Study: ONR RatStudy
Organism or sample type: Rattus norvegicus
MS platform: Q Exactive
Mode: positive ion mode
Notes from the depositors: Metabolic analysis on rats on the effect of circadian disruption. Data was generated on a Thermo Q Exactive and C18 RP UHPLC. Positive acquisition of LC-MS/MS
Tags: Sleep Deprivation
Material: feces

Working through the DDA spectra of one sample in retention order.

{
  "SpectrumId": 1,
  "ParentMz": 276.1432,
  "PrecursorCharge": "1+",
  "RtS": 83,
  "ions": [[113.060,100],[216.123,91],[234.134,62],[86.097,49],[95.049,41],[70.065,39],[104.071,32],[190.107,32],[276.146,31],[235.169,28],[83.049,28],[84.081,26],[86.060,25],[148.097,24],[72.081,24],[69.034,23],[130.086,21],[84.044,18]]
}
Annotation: C12H22NO6+; most likely C12H21NO6 as [M+H]+. No structure assigned.
Peaks:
  276.146: C12H22NO6+ (precursor)
  234.134: C10H20NO5+ (loss of C2H2O)
  216.123: C10H18NO4+ (loss of C2H4O2)
  190.107: C8H16NO4+ (loss of C4H6O2)
  148.097: C6H14NO3+
  130.086: C6H12NO2+
  113.060: C6H9O2+
  104.071: C4H10NO2+
  95.049: C6H7O+
  86.097: C5H12N+
  86.060: C4H8NO+
  84.081: C5H10N+
  84.044: C4H6NO+
  83.049: C5H7O+
  72.081: C4H10N+
  70.065: C4H8N+
  69.034: C4H5O+

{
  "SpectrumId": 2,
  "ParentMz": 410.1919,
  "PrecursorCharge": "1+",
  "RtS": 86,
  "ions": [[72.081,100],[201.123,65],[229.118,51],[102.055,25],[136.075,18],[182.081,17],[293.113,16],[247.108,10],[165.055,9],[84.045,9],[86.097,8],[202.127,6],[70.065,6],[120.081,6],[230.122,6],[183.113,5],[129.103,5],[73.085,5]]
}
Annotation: Level 3: related to the [M+H]+ ion of Glu-Val-Phe, CC(C)C(NC(=O)C(N)CCC(=O)O)C(=O)NC(Cc1ccccc1)C(=O)O, with +O (+15.9949 Da). Likely C19H27N3O7, observed as [M+H]+. The link is tentative.
Peaks:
  229.118: C10H17N2O4+
  201.123: C9H17N2O3+
  183.113: C9H15N2O2+
  182.081: C9H12NO3+
  165.055: C9H9O3+
  136.075: C8H10NO+
  129.103: C6H13N2O+
  120.081: C8H10N+
  102.055: C4H8NO2+
  86.097: C5H12N+
  84.045: C4H6NO+
  72.081: C4H10N+
  70.065: C4H8N+

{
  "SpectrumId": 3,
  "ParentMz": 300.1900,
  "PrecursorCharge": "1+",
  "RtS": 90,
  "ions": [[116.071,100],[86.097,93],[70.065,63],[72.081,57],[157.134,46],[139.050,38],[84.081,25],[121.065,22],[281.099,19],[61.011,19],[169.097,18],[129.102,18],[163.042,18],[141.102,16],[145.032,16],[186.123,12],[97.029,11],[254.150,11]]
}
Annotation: C14H26N3O4+; most likely C14H25N3O4 as [M+H]+. No structure assigned.
Peaks:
  254.150: C12H20N3O3+ (loss of C2H6O)
  186.123: C8H16N3O2+
  169.097: C8H13N2O2+
  157.134: C8H17N2O+
  141.102: C7H13N2O+
  139.050: C6H7N2O2+
  129.102: C6H13N2O+
  121.065: C8H9O+
  116.071: C5H10NO2+
  97.029: C5H5O2+
  86.097: C5H12N+
  84.081: C5H10N+
  72.081: C4H10N+
  70.065: C4H8N+
Possible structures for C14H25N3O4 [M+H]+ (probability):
  Ala-Ile-Pro, CCC(C)C(NC(=O)C(C)N)C(=O)N1CCCC1C(=O)O: 50%
  Ala-Leu-Pro, CC(C)CC(NC(=O)C(C)N)C(=O)N1CCCC1C(=O)O: 4%
  Leu-Ala-Pro, CC(C)CC(N)C(=O)NC(C)C(=O)N1CCCC1C(=O)O: 3%
  something else: 43%

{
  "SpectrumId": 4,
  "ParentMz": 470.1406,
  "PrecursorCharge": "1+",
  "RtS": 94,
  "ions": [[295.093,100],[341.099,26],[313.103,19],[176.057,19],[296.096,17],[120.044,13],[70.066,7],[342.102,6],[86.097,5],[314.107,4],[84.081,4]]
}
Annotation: C20H20N7O7+; most likely C20H19N7O7 as [M+H]+. No structure assigned.
Peaks:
  341.099: C15H13N6O4+
  120.044: C7H6NO+
  86.097: C5H12N+
  70.066: C4H8N+
Possible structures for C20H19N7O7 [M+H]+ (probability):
  N=c1nc(O)c2nc(CN(C=O)c3ccc(C(=O)NC(CCC(=O)O)C(=O)O)cc3)cnc2[nH]1: 45%
  something else: 55%

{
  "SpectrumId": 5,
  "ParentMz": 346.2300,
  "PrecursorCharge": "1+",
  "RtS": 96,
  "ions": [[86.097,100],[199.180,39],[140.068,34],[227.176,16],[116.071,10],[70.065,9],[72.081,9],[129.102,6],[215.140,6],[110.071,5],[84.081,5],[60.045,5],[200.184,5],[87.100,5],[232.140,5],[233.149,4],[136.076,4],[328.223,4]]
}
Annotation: C16H32N3O5+; most likely C16H31N3O5 as [M+H]+. No structure assigned.
Peaks:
  233.149: C10H21N2O4+
  227.176: C12H23N2O2+
  215.140: C10H19N2O3+
  199.180: C11H23N2O+
  136.076: C8H10NO+
  129.102: C6H13N2O+
  116.071: C5H10NO2+
  110.071: C5H8N3+
  86.097: C5H12N+
  84.081: C5H10N+
  72.081: C4H10N+
  70.065: C4H8N+
  60.045: C2H6NO+

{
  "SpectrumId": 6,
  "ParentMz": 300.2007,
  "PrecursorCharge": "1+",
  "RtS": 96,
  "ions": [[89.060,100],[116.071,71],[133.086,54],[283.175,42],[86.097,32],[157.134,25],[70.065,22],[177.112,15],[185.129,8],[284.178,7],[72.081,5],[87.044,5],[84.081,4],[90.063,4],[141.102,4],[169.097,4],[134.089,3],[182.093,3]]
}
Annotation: Composition C12H30NO7+; not identified further. Class: Organooxygen compounds.
Peaks:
  283.175: C12H27O7+ (loss of NH3)
  133.086: C6H13O3+
  89.060: C4H9O2+
  87.044: C4H7O2+

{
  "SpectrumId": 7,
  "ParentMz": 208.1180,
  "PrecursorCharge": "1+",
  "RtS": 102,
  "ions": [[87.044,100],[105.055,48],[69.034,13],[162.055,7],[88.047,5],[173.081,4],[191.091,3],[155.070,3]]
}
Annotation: C8H18NO5+; most likely C8H14O5 as [M+NH4]+. No structure assigned.
Peaks:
  173.081: C8H13O4+ (loss of H2O + NH3)
  105.055: C4H9O3+
  87.044: C4H7O2+
  69.034: C4H5O+
Possible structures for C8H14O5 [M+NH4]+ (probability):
  CC(O)CC(=O)OC(C)CC(=O)O: 18%
  4-hydroxybutanoyl 3-hydroxybutanoate, CC(O)CC(=O)OC(=O)CCCO: 3%
  something else: 79%

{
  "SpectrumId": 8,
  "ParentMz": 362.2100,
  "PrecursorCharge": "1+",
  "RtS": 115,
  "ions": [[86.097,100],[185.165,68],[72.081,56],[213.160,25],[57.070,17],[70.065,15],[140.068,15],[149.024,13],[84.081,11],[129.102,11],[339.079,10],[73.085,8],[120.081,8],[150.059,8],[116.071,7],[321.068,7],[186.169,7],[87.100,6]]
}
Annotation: C16H32N3O4S+; most likely C16H31N3O4S as [M+H]+. No structure assigned.
Peaks:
  213.160: C11H21N2O2+
  185.165: C10H21N2O+
  150.059: C5H12NO2S+
  149.024: C8H5O3+
  129.102: C6H13N2O+
  120.081: C8H10N+
  116.071: C5H10NO2+
  86.097: C5H12N+
  84.081: C5H10N+
  72.081: C4H10N+
  70.065: C4H8N+
  57.070: C4H9+
Possible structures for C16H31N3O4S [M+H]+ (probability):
  Ile-Val-Met, CCC(C)C(N)C(=O)NC(C(=O)NC(CCSC)C(=O)O)C(C)C: 19%
  Leu-Val-Met, CSCCC(NC(=O)C(NC(=O)C(N)CC(C)C)C(C)C)C(=O)O: 5%
  Val-Ile-Met, CCC(C)C(NC(=O)C(N)C(C)C)C(=O)NC(CCSC)C(=O)O: 4%
  something else: 72%

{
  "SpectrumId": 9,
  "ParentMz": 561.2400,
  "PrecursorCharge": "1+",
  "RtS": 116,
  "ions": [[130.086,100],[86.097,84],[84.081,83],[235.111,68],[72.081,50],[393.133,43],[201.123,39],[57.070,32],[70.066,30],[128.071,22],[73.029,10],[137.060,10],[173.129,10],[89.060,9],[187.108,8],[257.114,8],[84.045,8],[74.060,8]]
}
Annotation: Level 4: C32H33FN2O6 | [M+H]+.
Peaks:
  393.133: C23H21O6+
  201.123: C9H17N2O3+
  187.108: C8H15N2O3+
  173.129: C8H17N2O2+
  130.086: C6H12NO2+
  128.071: C6H10NO2+
  86.097: C5H12N+
  84.081: C5H10N+
  84.045: C4H6NO+
  74.060: C3H8NO+
  73.029: C3H5O2+
  72.081: C4H10N+
  70.066: C4H8N+
  57.070: C4H9+

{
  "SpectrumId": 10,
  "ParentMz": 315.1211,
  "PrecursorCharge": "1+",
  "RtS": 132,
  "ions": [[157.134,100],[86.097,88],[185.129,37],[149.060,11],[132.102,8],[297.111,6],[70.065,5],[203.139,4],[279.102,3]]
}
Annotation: No confident match or formula.

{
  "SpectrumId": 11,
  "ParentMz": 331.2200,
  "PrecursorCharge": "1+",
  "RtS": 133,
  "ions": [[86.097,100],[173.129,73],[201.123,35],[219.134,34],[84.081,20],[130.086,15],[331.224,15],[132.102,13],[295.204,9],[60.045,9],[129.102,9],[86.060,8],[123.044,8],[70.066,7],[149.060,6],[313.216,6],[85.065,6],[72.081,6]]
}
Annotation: C16H31N2O5+; most likely C16H30N2O5 as [M+H]+. No structure assigned.
Peaks:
  331.224: C16H31N2O5+ (precursor)
  295.204: C16H27N2O3+ (loss of 2 H2O)
  219.134: C9H19N2O4+
  201.123: C9H17N2O3+
  173.129: C8H17N2O2+
  149.060: C9H9O2+
  132.102: C6H14NO2+
  130.086: C6H12NO2+
  129.102: C6H13N2O+
  123.044: C7H7O2+
  86.097: C5H12N+
  86.060: C4H8NO+
  85.065: C5H9O+
  84.081: C5H10N+
  72.081: C4H10N+
  70.066: C4H8N+
  60.045: C2H6NO+
Possible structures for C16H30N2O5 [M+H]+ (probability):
  CCCCCCC(=O)NC(CO)C(=O)NC(C(=O)O)C(C)CC (in silico): 7%
  CCCCCCC(=O)NC(CC(C)C)C(=O)NC(CO)C(=O)O (in silico): 5%
  something else: 88%

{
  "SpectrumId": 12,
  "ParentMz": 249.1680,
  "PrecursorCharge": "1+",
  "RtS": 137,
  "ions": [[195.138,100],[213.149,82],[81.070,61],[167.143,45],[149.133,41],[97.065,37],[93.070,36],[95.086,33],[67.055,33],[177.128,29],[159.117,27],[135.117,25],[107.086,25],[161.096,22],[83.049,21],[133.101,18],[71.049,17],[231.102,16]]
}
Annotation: C12H25O5+; most likely C12H24O5 as [M+H]+. No structure assigned.
Peaks:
  213.149: C12H21O3+ (loss of 2 H2O)
  195.138: C12H19O2+ (loss of 3 H2O)
  177.128: C12H17O+ (loss of H8O4)
  167.143: C11H19O+ (loss of CH6O4)
  161.096: C11H13O+ (loss of CH12O4)
  159.117: C12H15+ (loss of H10O5)
  149.133: C11H17+
  135.117: C10H15+
  133.101: C10H13+
  107.086: C8H11+
  97.065: C6H9O+
  95.086: C7H11+
  93.070: C7H9+
  83.049: C5H7O+
  81.070: C6H9+
  71.049: C4H7O+
  67.055: C5H7+
Possible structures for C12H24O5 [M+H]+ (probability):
  O=C(O)CCCCCCCCC(O)C(O)CO (in silico): 9%
  O=C(O)CCCCCCCC(O)C(O)CCO (in silico): 3%
  something else: 88%

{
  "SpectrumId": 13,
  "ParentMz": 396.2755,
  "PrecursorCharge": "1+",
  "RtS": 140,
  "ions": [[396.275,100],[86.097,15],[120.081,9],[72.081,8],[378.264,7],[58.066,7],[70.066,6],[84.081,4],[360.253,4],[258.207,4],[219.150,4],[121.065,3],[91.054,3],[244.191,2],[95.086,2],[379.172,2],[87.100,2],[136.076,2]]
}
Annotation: Composition C22H38NO5+; not identified further.
Peaks:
  396.275: C22H38NO5+ (precursor)
  378.264: C22H36NO4+ (loss of H2O)
  360.253: C22H34NO3+ (loss of 2 H2O)
  258.207: C14H28NO3+
  244.191: C13H26NO3+
  136.076: C8H10NO+
  121.065: C8H9O+
  120.081: C8H10N+
  95.086: C7H11+
  91.054: C7H7+
  86.097: C5H12N+
  84.081: C5H10N+
  72.081: C4H10N+
  70.066: C4H8N+
  58.066: C3H8N+

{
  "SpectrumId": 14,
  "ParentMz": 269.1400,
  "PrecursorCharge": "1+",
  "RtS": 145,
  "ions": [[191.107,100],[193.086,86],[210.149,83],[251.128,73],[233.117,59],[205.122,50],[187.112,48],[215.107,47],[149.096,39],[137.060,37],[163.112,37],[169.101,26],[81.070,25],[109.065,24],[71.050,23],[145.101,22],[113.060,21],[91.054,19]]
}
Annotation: C14H21O5+; most likely C14H20O5 as [M+H]+. No structure assigned.
Peaks:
  251.128: C14H19O4+ (loss of H2O)
  233.117: C14H17O3+ (loss of 2 H2O)
  215.107: C14H15O2+ (loss of 3 H2O)
  205.122: C13H17O2+ (loss of CH2O2 + H2O)
  193.086: C11H13O3+ (loss of C3H8O2)
  191.107: C12H15O2+ (loss of C2H6O3)
  187.112: C13H15O+ (loss of CH6O4)
  169.101: C13H13+
  163.112: C11H15O+
  149.096: C10H13O+
  145.101: C11H13+
  137.060: C8H9O2+
  113.060: C6H9O2+
  109.065: C7H9O+
  91.054: C7H7+
  81.070: C6H9+
  71.050: C4H7O+
Possible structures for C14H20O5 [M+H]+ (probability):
  CC1CCC2CC(=O)OC3OC4(C)CCC1C23OO4: 33%
  CC1CCC2C(C)C(=O)OC3OC4CCC1C32OO4: 7%
  CC1CCC2C(C)C(=O)OC3OC4(C)CC1C32OO4: 6%
  something else: 54%

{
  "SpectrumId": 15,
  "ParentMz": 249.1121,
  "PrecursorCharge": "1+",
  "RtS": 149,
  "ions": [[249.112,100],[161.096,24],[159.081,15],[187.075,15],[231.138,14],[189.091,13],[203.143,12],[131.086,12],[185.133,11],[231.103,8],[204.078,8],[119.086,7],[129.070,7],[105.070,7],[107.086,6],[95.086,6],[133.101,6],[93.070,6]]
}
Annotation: Composition C14H17O4+; not identified further.
Peaks:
  249.112: C14H17O4+ (precursor)
  231.103: C14H15O3+ (loss of H2O)
  204.078: C12H12O3+•
  189.091: C12H13O2+ (loss of C2H4O2)
  187.075: C12H11O2+ (loss of C2H6O2)
  161.096: C11H13O+ (loss of C3H4O3)
  159.081: C11H11O+ (loss of C3H6O3)
  133.101: C10H13+
  131.086: C10H11+
  129.070: C10H9+
  119.086: C9H11+
  107.086: C8H11+
  105.070: C8H9+
  95.086: C7H11+
  93.070: C7H9+

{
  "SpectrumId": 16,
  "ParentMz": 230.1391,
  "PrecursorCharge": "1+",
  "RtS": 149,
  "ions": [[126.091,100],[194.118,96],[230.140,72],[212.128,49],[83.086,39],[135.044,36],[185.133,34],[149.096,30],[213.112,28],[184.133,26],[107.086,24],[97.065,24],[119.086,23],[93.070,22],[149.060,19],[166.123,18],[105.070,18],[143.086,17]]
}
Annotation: C11H20NO4+; most likely C11H19NO4 as [M+H]+. No structure assigned.
Peaks:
  230.140: C11H20NO4+ (precursor)
  213.112: C11H17O4+ (loss of NH3)
  212.128: C11H18NO3+ (loss of H2O)
  194.118: C11H16NO2+ (loss of 2 H2O)
  184.133: C10H18NO2+ (loss of CH2O2)
  166.123: C10H16NO+ (loss of CH2O2 + H2O)
  149.096: C10H13O+ (loss of CH7NO3)
  149.060: C9H9O2+ (loss of C2H11NO2)
  135.044: C8H7O2+ (loss of C3H13NO2)
  126.091: C7H12NO+
  119.086: C9H11+
  107.086: C8H11+
  105.070: C8H9+
  97.065: C6H9O+
  93.070: C7H9+
  83.086: C6H11+

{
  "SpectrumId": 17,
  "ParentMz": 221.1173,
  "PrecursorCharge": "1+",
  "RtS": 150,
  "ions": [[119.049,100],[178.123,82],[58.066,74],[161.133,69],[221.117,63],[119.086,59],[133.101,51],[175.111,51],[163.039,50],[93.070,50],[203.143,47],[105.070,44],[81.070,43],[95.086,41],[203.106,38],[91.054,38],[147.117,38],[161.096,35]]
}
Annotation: Composition C13H17O3+; not identified further.
Peaks:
  221.117: C13H17O3+ (precursor)
  203.106: C13H15O2+ (loss of H2O)
  175.111: C12H15O+ (loss of CH2O2)
  163.039: C9H7O3+ (loss of C4H10)
  161.096: C11H13O+ (loss of C2H4O2)
  147.117: C11H15+ (loss of C2H2O3)
  133.101: C10H13+ (loss of C3H4O3)
  119.086: C9H11+
  119.049: C8H7O+
  105.070: C8H9+
  95.086: C7H11+
  93.070: C7H9+
  91.054: C7H7+
  81.070: C6H9+

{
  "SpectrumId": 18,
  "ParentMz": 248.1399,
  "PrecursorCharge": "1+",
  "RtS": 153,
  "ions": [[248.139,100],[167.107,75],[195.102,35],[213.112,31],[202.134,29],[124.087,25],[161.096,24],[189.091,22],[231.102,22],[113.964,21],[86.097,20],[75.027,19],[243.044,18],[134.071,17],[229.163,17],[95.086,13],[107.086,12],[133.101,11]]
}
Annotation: C13H18N3O2+; most likely C13H17N3O2 as [M+H]+. No structure assigned.
Peaks:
  248.139: C13H18N3O2+ (precursor)
  202.134: C12H16N3+ (loss of CH2O2)
  195.102: C9H13N3O2+•
  189.091: C12H13O2+ (loss of CH5N3)
  167.107: C10H15O2+ (loss of C3H3N3)
  161.096: C11H13O+ (loss of C2H5N3O)
  134.071: C7H8N3+
  133.101: C10H13+
  124.087: C6H10N3+
  107.086: C8H11+
  95.086: C7H11+
  86.097: C5H12N+
Possible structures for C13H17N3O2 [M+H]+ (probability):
  2-(1H-benzimidazol-2-ylamino)-3-methylpentanoic acid, CCC(C)C(Nc1nc2ccccc2[nH]1)C(=O)O: 15%
  2-(1H-benzimidazol-2-ylamino)-4-methylpentanoic acid, CC(C)CC(Nc1nc2ccccc2[nH]1)C(=O)O: 9%
  something else: 76%

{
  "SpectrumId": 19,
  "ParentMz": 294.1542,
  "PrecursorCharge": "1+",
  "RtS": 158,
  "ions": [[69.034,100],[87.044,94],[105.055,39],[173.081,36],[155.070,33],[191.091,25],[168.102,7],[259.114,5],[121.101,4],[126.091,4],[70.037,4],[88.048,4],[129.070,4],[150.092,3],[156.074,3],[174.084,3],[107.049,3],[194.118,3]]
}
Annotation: C12H24NO7+; most likely C12H20O7 as [M+NH4]+. No structure assigned.
Peaks:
  191.091: C8H15O5+
  173.081: C8H13O4+
  168.102: C9H14NO2+
  155.070: C8H11O3+
  105.055: C4H9O3+
  87.044: C4H7O2+
  69.034: C4H5O+
Possible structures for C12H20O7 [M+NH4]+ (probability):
  3R-[3R-(3R-Hydroxybutyryloxy)-butyryloxy)buteric acid, CC(O)CC(=O)OC(C)CC(=O)OC(C)CC(=O)O: 47%
  2-[3-(4-hydroxybutanoyloxy)butanoyloxy]butanoic acid, CCC(OC(=O)CC(C)OC(=O)CCCO)C(=O)O: 5%
  something else: 48%

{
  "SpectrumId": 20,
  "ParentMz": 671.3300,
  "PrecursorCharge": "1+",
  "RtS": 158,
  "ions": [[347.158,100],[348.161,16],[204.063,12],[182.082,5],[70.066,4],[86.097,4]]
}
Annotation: No confident match or formula.

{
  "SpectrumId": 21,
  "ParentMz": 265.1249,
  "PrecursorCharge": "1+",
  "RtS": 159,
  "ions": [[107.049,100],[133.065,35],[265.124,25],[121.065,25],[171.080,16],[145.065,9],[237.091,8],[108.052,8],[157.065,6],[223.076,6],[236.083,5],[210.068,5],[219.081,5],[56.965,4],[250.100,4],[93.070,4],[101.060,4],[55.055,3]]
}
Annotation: Composition C18H17O2+; not identified further.
Peaks:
  265.124: C18H17O2+ (precursor)
  237.091: C16H13O2+ (loss of C2H4)
  223.076: C15H11O2+ (loss of C3H6)
  219.081: C16H11O+ (loss of C2H6O)
  171.080: C12H11O+ (loss of C6H6O)
  157.065: C11H9O+
  145.065: C10H9O+
  133.065: C9H9O+
  121.065: C8H9O+
  107.049: C7H7O+
Possible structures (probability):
  5,6,11,12-tetrahydrochrysene-2,8-diol, Oc1ccc2c(c1)CCC1=C2CCc2cc(O)ccc21 as [M+H]+: 6%
  3'-methyl-2,2'-spirobi[1,3-dihydroindene]-1',5,5'-triol, CC1c2cc(O)ccc2C(O)C12Cc1ccc(O)cc1C2 as [M+H-H2O]+: 4%
  something else: 90%

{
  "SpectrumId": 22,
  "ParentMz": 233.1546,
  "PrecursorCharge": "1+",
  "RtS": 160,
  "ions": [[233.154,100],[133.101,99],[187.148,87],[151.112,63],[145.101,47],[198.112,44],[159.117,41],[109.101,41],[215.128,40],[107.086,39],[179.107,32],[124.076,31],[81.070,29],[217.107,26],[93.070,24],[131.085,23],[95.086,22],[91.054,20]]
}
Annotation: Composition C15H21O2+; not identified further.
Peaks:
  233.154: C15H21O2+ (precursor)
  187.148: C14H19+ (loss of CH2O2)
  179.107: C11H15O2+ (loss of C4H6)
  159.117: C12H15+ (loss of C3H6O2)
  151.112: C10H15O+ (loss of C5H6O)
  145.101: C11H13+ (loss of C4H8O2)
  133.101: C10H13+
  131.085: C10H11+
  109.101: C8H13+
  107.086: C8H11+
  95.086: C7H11+
  93.070: C7H9+
  91.054: C7H7+
  81.070: C6H9+
Possible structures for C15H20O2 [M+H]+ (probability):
  C=C1C(=O)OC2CC3(C)CCCC(=C)C3CC12: 35%
  something else: 65%

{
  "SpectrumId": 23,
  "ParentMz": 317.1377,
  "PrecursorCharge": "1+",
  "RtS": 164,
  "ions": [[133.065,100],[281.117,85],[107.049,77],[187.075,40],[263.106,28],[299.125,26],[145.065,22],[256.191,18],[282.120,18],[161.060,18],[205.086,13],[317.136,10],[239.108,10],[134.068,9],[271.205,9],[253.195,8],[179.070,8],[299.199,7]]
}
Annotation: Tentative composition C18H21O5+.
Peaks:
  317.136: C18H21O5+ (precursor)
  281.117: C18H17O3+ (loss of 2 H2O)
  263.106: C18H15O2+ (loss of 3 H2O)
  239.108: C16H15O2+ (loss of C2H6O3)
  205.086: C12H13O3+
  187.075: C12H11O2+
  179.070: C10H11O3+
  161.060: C10H9O2+
  145.065: C10H9O+
  133.065: C9H9O+
  107.049: C7H7O+

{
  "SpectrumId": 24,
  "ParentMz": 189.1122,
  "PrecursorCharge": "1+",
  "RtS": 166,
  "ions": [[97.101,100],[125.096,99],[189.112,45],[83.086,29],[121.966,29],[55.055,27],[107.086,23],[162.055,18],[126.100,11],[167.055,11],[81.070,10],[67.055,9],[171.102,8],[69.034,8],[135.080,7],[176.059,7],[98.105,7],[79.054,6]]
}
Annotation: C9H17O4+; most likely C9H16O4 as [M+H]+. No structure assigned.
Peaks:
  189.112: C9H17O4+ (precursor)
  171.102: C9H15O3+ (loss of H2O)
  135.080: C9H11O+ (loss of 3 H2O)
  125.096: C8H13O+ (loss of CH2O2 + H2O)
  107.086: C8H11+ (loss of CH6O4)
  97.101: C7H13+ (loss of C2H4O4)
  83.086: C6H11+
  81.070: C6H9+
  79.054: C6H7+
  69.034: C4H5O+
  67.055: C5H7+
  55.055: C4H7+
Possible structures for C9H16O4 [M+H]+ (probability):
  Azelaic acid, O=C(O)CCCCCCCC(=O)O: 50%
  3-ethylheptanedioic acid, CCC(CCCC(=O)O)CC(=O)O: 3%
  3,4-dimethylheptanedioic acid, CC(CCC(=O)O)C(C)CC(=O)O: 3%
  something else: 44%

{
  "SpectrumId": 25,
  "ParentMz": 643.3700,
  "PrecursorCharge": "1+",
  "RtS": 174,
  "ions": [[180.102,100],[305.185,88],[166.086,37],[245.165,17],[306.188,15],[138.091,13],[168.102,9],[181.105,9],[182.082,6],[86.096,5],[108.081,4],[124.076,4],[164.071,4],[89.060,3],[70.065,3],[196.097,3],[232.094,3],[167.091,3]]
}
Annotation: No annotation.

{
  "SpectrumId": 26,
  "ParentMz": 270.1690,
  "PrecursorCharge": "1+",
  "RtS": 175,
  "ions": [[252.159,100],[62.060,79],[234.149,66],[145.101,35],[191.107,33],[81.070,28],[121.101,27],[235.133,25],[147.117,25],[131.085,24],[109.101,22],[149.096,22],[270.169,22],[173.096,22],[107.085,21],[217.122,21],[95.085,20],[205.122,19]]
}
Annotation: Composition C14H24NO4+; not identified further.
Peaks:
  270.169: C14H24NO4+ (precursor)
  252.159: C14H22NO3+ (loss of H2O)
  235.133: C14H19O3+ (loss of H2O + NH3)
  234.149: C14H20NO2+ (loss of 2 H2O)
  217.122: C14H17O2+ (loss of 2 H2O + NH3)
  205.122: C13H17O2+ (loss of CH7NO2)
  191.107: C12H15O2+ (loss of C2H9NO2)
  173.096: C12H13O+ (loss of C2H11NO3)
  149.096: C10H13O+
  147.117: C11H15+
  145.101: C11H13+
  131.085: C10H11+
  109.101: C8H13+
  107.085: C8H11+
  95.085: C7H11+
  81.070: C6H9+
  62.060: C2H8NO+

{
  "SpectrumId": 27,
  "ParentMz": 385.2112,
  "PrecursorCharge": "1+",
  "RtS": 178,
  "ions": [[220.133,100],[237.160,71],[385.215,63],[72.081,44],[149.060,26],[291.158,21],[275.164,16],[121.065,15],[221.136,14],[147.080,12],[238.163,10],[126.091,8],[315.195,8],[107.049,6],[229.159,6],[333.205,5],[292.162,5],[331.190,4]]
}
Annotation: Composition C22H29N2O4+; not identified further.
Peaks:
  385.215: C22H29N2O4+ (precursor)
  331.190: C20H27O4+ (loss of C2H2N2)
  315.195: C20H27O3+ (loss of C2H2N2O)
  291.158: C17H23O4+ (loss of C5H6N2)
  275.164: C17H23O3+
  237.160: C13H21N2O2+
  229.159: C16H21O+
  220.133: C13H18NO2+
  149.060: C9H9O2+
  147.080: C10H11O+
  126.091: C7H12NO+
  121.065: C8H9O+
  107.049: C7H7O+
  72.081: C4H10N+

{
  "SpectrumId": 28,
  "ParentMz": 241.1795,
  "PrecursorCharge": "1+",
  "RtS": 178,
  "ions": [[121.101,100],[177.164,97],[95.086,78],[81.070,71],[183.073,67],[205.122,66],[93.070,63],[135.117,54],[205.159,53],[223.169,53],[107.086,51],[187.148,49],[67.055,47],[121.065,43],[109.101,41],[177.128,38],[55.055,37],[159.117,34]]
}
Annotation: Composition C14H25O3+; not identified further.
Peaks:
  223.169: C14H23O2+ (loss of H2O)
  205.159: C14H21O+ (loss of 2 H2O)
  187.148: C14H19+ (loss of 3 H2O)
  177.164: C13H21+ (loss of CH2O2 + H2O)
  177.128: C12H17O+ (loss of C2H8O2)
  159.117: C12H15+ (loss of C2H10O3)
  135.117: C10H15+
  121.065: C8H9O+
  109.101: C8H13+
  107.086: C8H11+
  95.086: C7H11+
  93.070: C7H9+
  81.070: C6H9+
  67.055: C5H7+
  55.055: C4H7+

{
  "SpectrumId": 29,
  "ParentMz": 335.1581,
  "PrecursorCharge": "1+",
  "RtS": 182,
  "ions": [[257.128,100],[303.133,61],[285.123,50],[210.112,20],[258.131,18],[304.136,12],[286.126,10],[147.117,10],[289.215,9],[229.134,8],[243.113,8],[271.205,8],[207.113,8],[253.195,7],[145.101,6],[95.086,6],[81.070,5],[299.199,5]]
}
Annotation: C17H23N2O5+; most likely C17H22N2O5 as [M+H]+. No structure assigned.
Peaks:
  303.133: C16H19N2O4+ (loss of CH4O)
  285.123: C16H17N2O3+ (loss of CH6O2)
  257.128: C15H17N2O2+ (loss of C2H6O3)
  243.113: C14H15N2O2+ (loss of C3H8O3)
  229.134: C14H17N2O+
  210.112: C11H16NO3+
  207.113: C11H15N2O2+
  147.117: C11H15+
  145.101: C11H13+
  95.086: C7H11+
  81.070: C6H9+
